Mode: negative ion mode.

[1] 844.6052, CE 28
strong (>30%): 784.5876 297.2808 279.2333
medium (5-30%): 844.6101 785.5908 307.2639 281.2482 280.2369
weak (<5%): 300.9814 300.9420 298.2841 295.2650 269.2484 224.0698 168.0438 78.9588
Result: Fragments are those of a phosphatidylcholine. Mass fits PC 18:2_19:0, C45H86NO8P, as [M+HCOO]-. Double-bond positions are not determined. tR 8.8 min.
Assigned peaks: 279.2333: C18H31O2-; 281.2482: C18H33O2-; 295.2650: C19H35O2-; 297.2808: C19H37O2-; 307.2639: C20H35O2-; 784.5876: C44H83NO8P- loss of C2H4O2; 844.6101: precursor

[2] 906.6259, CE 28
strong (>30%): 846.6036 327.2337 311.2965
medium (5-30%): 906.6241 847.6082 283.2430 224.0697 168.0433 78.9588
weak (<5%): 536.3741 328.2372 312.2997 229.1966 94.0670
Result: PC 20:0_22:6, C50H88NO8P, [M+HCOO]-; phosphatidylcholine by its class-specific fragments. tR 8.8 min.
Assigned peaks: 78.9588: O3P-; 168.0433: C4H11NO4P-; 224.0697: C7H15NO5P-; 283.2430: C21H31-; 311.2965: C20H39O2-; 327.2337: C22H31O2-; 846.6036: C49H85NO8P- loss of C2H4O2; 906.6241: precursor

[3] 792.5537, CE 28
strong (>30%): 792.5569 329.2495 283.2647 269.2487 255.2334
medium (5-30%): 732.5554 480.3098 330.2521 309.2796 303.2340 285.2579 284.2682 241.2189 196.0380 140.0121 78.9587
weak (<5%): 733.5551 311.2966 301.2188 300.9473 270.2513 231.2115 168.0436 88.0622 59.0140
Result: Fragments are those of a phosphatidylethanolamine. Mass fits PE 18:0_22:5, C45H80NO8P, as [M-H]-. tR 8.8 min.
Assigned peaks: 78.9587: O3P-; 140.0121: C2H7NO4P-; 196.0380: C5H11NO5P-; 255.2334: C16H31O2-; 269.2487: C17H33O2-; 283.2647: C18H35O2-; 303.2340: C20H31O2-; 309.2796: C20H37O2-; 311.2966: C20H39O2-; 329.2495: C22H33O2-; 480.3098: C23H47NO7P-; 792.5569: precursor

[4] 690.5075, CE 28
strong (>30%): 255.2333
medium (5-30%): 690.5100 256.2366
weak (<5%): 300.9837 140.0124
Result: Lipid: PE 16:0_16:0 (C37H74NO8P, [M-H]-). tR 8.8 min.
Assigned peaks: 255.2333: C16H31O2-; 690.5100: precursor

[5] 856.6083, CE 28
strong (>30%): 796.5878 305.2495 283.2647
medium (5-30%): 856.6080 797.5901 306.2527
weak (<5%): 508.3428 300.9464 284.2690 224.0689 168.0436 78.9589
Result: Head-group and chain ions give phosphatidylcholine: PC 18:0_20:3, C46H86NO8P, [M+HCOO]-. tR 8.8 min.
Assigned peaks: 168.0436: C4H11NO4P-; 283.2647: C18H35O2-; 305.2495: C20H33O2-; 796.5878: C45H83NO8P- loss of C2H4O2; 856.6080: precursor

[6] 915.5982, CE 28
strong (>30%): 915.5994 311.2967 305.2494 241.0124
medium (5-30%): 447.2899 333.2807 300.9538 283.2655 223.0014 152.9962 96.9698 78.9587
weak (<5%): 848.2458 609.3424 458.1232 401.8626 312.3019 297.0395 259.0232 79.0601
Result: Fragments are those of a phosphatidylinositol. Mass fits PI 20:0_20:3, C49H89O13P, as [M-H]-. Chain lengths come from the fragments; sn-positions and double-bond positions are open. tR 8.8 min.
Assigned peaks: 78.9587: O3P-; 96.9698: H2O4P-; 152.9962: C3H6O5P-; 223.0014: C6H8O7P-; 241.0124: C6H10O8P-; 259.0232: C6H12O9P-; 283.2655: C18H35O2-; 297.0395: C9H14O9P-; 305.2494: C20H33O2-; 311.2967: C20H39O2-; 333.2807: C22H37O2-; 609.3424: C29H54O11P-; 915.5994: precursor

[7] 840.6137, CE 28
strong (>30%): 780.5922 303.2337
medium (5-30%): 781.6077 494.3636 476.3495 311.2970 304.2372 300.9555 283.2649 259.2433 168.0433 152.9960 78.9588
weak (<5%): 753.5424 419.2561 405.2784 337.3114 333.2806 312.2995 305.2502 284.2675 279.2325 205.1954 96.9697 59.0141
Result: Composition C47H87NO9P-; not identified further. Likely class: Glycerophospholipids. tR 8.9 min.
Assigned peaks: 78.9588: O3P-; 152.9960: C3H6O5P-; 168.0433: C4H11NO4P-; 259.2433: C19H31-; 283.2649: C18H35O2-; 303.2337: C20H31O2-; 311.2970: C20H39O2-; 333.2806: C22H37O2-; 494.3636: C25H53NO6P-; 753.5424: C43H78O8P- loss of C4H9NO; 780.5922: C45H83NO7P- loss of C2H4O2

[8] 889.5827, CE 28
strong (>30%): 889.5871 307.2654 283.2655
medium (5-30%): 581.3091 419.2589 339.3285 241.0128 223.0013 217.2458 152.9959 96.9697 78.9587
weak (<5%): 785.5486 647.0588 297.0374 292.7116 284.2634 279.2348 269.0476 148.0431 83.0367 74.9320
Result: PI 18:0_20:2, C47H87O13P, [M-H]-; phosphatidylinositol by its class-specific fragments. tR 8.9 min.
Assigned peaks: 78.9587: O3P-; 96.9697: H2O4P-; 152.9959: C3H6O5P-; 223.0013: C6H8O7P-; 241.0128: C6H10O8P-; 283.2655: C18H35O2-; 297.0374: C9H14O9P-; 307.2654: C20H35O2-; 339.3285: C22H43O2-; 581.3091: C27H50O11P-; 889.5871: precursor

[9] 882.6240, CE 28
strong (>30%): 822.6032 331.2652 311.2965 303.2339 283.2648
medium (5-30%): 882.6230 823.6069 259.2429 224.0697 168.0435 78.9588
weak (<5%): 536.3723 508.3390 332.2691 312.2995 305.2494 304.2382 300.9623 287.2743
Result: phosphatidylcholine; PC 40:4; C48H88NO8P; [M+HCOO]-. Only the total of carbons and double bonds is known. tR 8.9 min.
Assigned peaks: 78.9588: O3P-; 168.0435: C4H11NO4P-; 224.0697: C7H15NO5P-; 259.2429: C19H31-; 283.2648: C18H35O2-; 303.2339: C20H31O2-; 311.2965: C20H39O2-; 331.2652: C22H35O2-; 822.6032: C47H85NO8P- loss of C2H4O2; 882.6230: precursor

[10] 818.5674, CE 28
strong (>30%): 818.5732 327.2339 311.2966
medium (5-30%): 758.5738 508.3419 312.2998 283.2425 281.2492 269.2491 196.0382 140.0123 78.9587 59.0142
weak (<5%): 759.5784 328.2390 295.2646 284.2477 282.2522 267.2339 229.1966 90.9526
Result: [M-H]- of PE 20:0_22:6, C47H82NO8P (rule-based lipid annotation). Chain lengths come from the fragments; sn-positions and double-bond positions are open. tR 8.9 min.
Assigned peaks: 59.0142: C2H3O2-; 78.9587: O3P-; 140.0123: C2H7NO4P-; 196.0382: C5H11NO5P-; 229.1966: C17H25-; 269.2491: C17H33O2-; 281.2492: C18H33O2-; 283.2425: C21H31-; 295.2646: C19H35O2-; 311.2966: C20H39O2-; 327.2339: C22H31O2-; 818.5732: precursor

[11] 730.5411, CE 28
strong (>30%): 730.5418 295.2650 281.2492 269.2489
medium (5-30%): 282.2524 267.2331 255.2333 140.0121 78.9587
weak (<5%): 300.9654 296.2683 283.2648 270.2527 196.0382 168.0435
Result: Fragments are those of a phosphatidylethanolamine. Mass fits PE 35:1, C40H78NO8P, as [M-H]-. Sum composition; the individual chains are not resolved. tR 8.9 min.
Assigned peaks: 78.9587: O3P-; 140.0121: C2H7NO4P-; 196.0382: C5H11NO5P-; 255.2333: C16H31O2-; 267.2331: C17H31O2-; 269.2489: C17H33O2-; 281.2492: C18H33O2-; 283.2648: C18H35O2-; 295.2650: C19H35O2-; 730.5418: precursor

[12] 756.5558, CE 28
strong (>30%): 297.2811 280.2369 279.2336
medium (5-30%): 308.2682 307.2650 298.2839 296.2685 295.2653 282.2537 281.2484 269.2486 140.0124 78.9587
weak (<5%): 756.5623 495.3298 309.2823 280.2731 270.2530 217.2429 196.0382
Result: Level 3: PE 37:2 | C42H80NO8P | [M-H]-. tR 8.9 min.
Assigned peaks: 78.9587: O3P-; 140.0124: C2H7NO4P-; 196.0382: C5H11NO5P-; 269.2486: C17H33O2-; 279.2336: C18H31O2-; 281.2484: C18H33O2-; 295.2653: C19H35O2-; 297.2811: C19H37O2-; 307.2650: C20H35O2-; 756.5623: precursor

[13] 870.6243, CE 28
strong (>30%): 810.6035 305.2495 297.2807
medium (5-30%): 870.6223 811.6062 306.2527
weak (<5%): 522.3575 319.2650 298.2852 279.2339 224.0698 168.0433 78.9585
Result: Fragments are those of a phosphatidylcholine. Mass fits PC 19:0_20:3, C47H88NO8P, as [M+HCOO]-. tR 8.9 min.
Assigned peaks: 168.0433: C4H11NO4P-; 297.2807: C19H37O2-; 305.2495: C20H33O2-; 810.6035: C46H85NO8P- loss of C2H4O2; 870.6223: precursor

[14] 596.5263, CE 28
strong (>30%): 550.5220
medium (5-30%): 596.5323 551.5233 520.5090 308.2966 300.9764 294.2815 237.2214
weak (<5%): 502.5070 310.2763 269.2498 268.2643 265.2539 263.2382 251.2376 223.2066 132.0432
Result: Level 3: C35H69NO3 | [M+HCOO]- | Cer 35:1;O2 or isomer. Only the total of carbons and double bonds is known. Class: ceramide. tR 8.9 min.
Assigned peaks: 251.2376: C17H31O-; 263.2382: C18H31O-; 268.2643: C17H34NO-; 269.2498: C17H33O2-; 294.2815: C19H36NO-; 310.2763: C19H36NO2-; 550.5220: C35H68NO3- loss of CH2O2; 596.5323: precursor

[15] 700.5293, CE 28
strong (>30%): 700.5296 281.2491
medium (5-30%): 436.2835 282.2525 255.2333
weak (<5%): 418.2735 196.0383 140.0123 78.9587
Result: C39H75NO7P-; most likely C39H76NO7P as [M-H]-. No structure assigned. Likely class: Glycerophospholipids. tR 8.9 min.
Assigned peaks: 255.2333: C16H31O2-; 281.2491: C18H33O2-; 436.2835: C21H43NO6P-; 700.5296: precursor

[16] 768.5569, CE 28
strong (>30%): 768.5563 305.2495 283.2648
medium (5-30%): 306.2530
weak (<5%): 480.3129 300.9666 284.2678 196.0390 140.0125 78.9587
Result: Lipid: PE 18:0_20:3 (C43H80NO8P, [M-H]-). tR 8.9 min.
Assigned peaks: 140.0125: C2H7NO4P-; 283.2648: C18H35O2-; 305.2495: C20H33O2-; 768.5563: precursor

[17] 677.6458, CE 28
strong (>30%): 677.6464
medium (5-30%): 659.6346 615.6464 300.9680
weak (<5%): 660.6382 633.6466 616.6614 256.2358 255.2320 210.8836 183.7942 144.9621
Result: Unknown. tR 8.9 min.

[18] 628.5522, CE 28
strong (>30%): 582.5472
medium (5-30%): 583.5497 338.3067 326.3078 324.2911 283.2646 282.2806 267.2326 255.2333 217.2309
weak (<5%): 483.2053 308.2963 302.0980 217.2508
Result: Composition C37H74NO6-; not identified further. tR 8.9 min.
Assigned peaks: 255.2333: C16H31O2-; 267.2326: C17H31O2-; 282.2806: C18H36NO-; 283.2646: C18H35O2-; 324.2911: C20H38NO2-; 326.3078: C20H40NO2-; 338.3067: C21H40NO2-; 582.5472: C36H72NO4- loss of CH2O2

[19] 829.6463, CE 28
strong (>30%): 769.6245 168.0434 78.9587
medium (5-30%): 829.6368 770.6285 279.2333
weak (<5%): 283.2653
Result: Level 3: SM 40:2;O2 | C45H89N2O6P | [M+HCOO]-. Sum composition; the individual chains are not resolved. tR 8.9 min.
Assigned peaks: 78.9587: O3P-; 168.0434: C4H11NO4P-; 279.2333: C18H31O2-; 769.6245: C44H86N2O6P- loss of C2H4O2; 829.6368: precursor

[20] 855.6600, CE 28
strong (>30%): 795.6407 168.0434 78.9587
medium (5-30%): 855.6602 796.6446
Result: [M+HCOO]- of SM 42:3;O2, C47H91N2O6P (rule-based lipid annotation). Sum composition; the individual chains are not resolved. tR 8.9 min.
Assigned peaks: 78.9587: O3P-; 168.0434: C4H11NO4P-; 795.6407: C46H88N2O6P- loss of C2H4O2; 855.6602: precursor

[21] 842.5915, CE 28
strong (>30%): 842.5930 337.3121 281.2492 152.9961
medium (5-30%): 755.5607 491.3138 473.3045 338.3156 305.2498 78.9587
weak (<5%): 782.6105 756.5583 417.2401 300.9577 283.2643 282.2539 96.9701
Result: Level 3: PS 18:1_22:1 | C46H86NO10P | [M-H]-. Double-bond positions are not determined. tR 9.0 min.
Assigned peaks: 78.9587: O3P-; 96.9701: H2O4P-; 152.9961: C3H6O5P-; 281.2492: C18H33O2-; 305.2498: C20H33O2-; 337.3121: C22H41O2-; 473.3045: C25H46O6P-; 491.3138: C25H48O7P-; 755.5607: C43H80O8P- loss of C3H5NO2; 842.5930: precursor

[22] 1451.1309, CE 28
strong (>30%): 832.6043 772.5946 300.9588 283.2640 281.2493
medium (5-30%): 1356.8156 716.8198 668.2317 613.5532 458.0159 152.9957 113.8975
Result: Unassigned. tR 9.0 min.

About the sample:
Species: Mus musculus
Acquired on: Thermo Q Exactive HF hybrid Orbitrap
Preparation in this study: Liver homogenised in PBS, SPLASH internal standards, Bligh-Dyer extraction, resuspended in methanol:chloroform 9:1; Vanquish UHPLC with Q Exactive HF, data-dependent acquisition, positive and negative ESI.
Material: liver
Medium: standard chow diet
Data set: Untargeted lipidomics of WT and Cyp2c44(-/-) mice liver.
